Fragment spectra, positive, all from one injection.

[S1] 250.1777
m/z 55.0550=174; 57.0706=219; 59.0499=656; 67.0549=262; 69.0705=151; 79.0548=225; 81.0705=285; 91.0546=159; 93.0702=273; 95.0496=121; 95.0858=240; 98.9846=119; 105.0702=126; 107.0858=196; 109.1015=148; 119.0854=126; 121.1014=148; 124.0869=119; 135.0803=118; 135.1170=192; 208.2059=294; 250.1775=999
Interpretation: Composition C13H25NNaO2+; not identified further. This ion alone may not settle the call. Confidence 0.98. Retention 2.8 min.
Peak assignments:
  250.1775: C13H25NNaO2+ precursor
  135.1170: C10H15+
  135.0803: C9H11O+
  121.1014: C9H13+
  119.0854: C9H11+
  109.1015: C8H13+
  107.0858: C8H11+
  105.0702: C8H9+
  95.0858: C7H11+
  95.0496: C6H7O+
  93.0702: C7H9+
  91.0546: C7H7+
  81.0705: C6H9+
  79.0548: C6H7+
  69.0705: C5H9+
  67.0549: C5H7+
  59.0499: C3H7O+
  57.0706: C4H9+
  55.0550: C4H7+

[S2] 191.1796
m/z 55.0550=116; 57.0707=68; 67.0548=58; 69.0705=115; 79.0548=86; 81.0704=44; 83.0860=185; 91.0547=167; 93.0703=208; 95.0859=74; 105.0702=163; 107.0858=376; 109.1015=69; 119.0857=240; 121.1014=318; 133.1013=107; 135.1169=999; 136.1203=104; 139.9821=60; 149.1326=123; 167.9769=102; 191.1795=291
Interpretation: Composition C14H23+; not identified further. Confidence 1.00. Retention 2.8 min.
Peak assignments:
  191.1795: C14H23+ precursor
  149.1326: C11H17+ (C3H6 lost)
  135.1169: C10H15+ (C4H8 lost)
  133.1013: C10H13+ (C4H10 lost)
  121.1014: C9H13+ (C5H10 lost)
  119.0857: C9H11+ (C5H12 lost)
  109.1015: C8H13+ (C6H10 lost)
  107.0858: C8H11+ (C6H12 lost)
  105.0702: C8H9+ (C6H14 lost)
  95.0859: C7H11+ (C7H12 lost)
  93.0703: C7H9+ (C7H14 lost)
  91.0547: C7H7+
  83.0860: C6H11+
  81.0704: C6H9+
  79.0548: C6H7+
  69.0705: C5H9+
  67.0548: C5H7+
  57.0707: C4H9+
  55.0550: C4H7+

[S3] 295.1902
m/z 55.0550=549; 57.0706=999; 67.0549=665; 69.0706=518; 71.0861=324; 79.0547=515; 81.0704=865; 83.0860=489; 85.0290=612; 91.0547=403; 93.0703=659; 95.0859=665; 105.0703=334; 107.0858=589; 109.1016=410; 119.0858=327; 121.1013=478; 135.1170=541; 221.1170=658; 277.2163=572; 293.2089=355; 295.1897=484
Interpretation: Composition C17H27O4+; not identified further. Confidence 0.98. Retention 2.8 min.
Peak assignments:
  295.1897: C17H27O4+ precursor
  221.1170: C13H17O3+ (C4H10O lost)
  135.1170: C10H15+
  121.1013: C9H13+
  119.0858: C9H11+
  109.1016: C8H13+
  107.0858: C8H11+
  105.0703: C8H9+
  95.0859: C7H11+
  93.0703: C7H9+
  91.0547: C7H7+
  85.0290: C4H5O2+
  83.0860: C6H11+
  81.0704: C6H9+
  79.0547: C6H7+
  71.0861: C5H11+
  69.0706: C5H9+
  67.0549: C5H7+
  57.0706: C4H9+
  55.0550: C4H7+
Candidates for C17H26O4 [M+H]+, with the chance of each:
  C=CCOC(=O)CCC(=O)OC(C)(C=C)CCC=C(C)C 0.06
  2-oxo-2-(3,7,11-trimethyldodeca-2,6,10-trienoxy)acetic acid, CC(C)=CCCC(C)=CCCC(C)=CCOC(=O)C(=O)O 0.04
  something else 0.90

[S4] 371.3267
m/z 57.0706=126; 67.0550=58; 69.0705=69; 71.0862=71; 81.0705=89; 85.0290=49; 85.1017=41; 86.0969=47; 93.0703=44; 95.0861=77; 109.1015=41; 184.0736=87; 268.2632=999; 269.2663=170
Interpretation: Level 3: C21H43N2O3 | [M]+ | Myristamidopropyl betaine or isomer | CCCCCCCCCCCCCC(=O)NCCC[N+](C)(C)CC(=O)O The spectrum does not place double bonds or branches. Retention 2.8 min.
Peak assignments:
  268.2632: C17H34NO+
  109.1015: C8H13+
  95.0861: C7H11+
  85.1017: C6H13+
  81.0705: C6H9+
  71.0862: C5H11+
  69.0705: C5H9+
  67.0550: C5H7+
  57.0706: C4H9+

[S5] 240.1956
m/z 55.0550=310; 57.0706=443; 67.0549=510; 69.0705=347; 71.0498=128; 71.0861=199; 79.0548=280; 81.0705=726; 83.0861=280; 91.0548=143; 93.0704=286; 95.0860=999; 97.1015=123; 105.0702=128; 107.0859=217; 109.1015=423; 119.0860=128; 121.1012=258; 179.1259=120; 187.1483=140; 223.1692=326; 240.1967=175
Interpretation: Composition C14H26NO2+; not identified further. Confidence 1.00. Retention 2.7 min.
Peak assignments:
  240.1967: C14H26NO2+ precursor
  223.1692: C14H23O2+ (NH3 lost)
  187.1483: C14H19+ (2 H2O + NH3 lost)
  121.1012: C9H13+
  119.0860: C9H11+
  109.1015: C8H13+
  107.0859: C8H11+
  105.0702: C8H9+
  97.1015: C7H13+
  95.0860: C7H11+
  93.0704: C7H9+
  91.0548: C7H7+
  83.0861: C6H11+
  81.0705: C6H9+
  79.0548: C6H7+
  71.0861: C5H11+
  71.0498: C4H7O+
  69.0705: C5H9+
  67.0549: C5H7+
  57.0706: C4H9+
  55.0550: C4H7+

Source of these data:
Organism: Mus musculus
Mass spectrometer: Q Exactive
Preparation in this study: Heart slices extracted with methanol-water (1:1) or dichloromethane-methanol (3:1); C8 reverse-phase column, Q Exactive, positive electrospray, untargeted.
Material: heart slices
Method: C8 column, positive mode, Q Exactive
Extract: methanol-water (1:1)
Latitude and longitude as deposited: 35.19 N, 97.44 W
Project: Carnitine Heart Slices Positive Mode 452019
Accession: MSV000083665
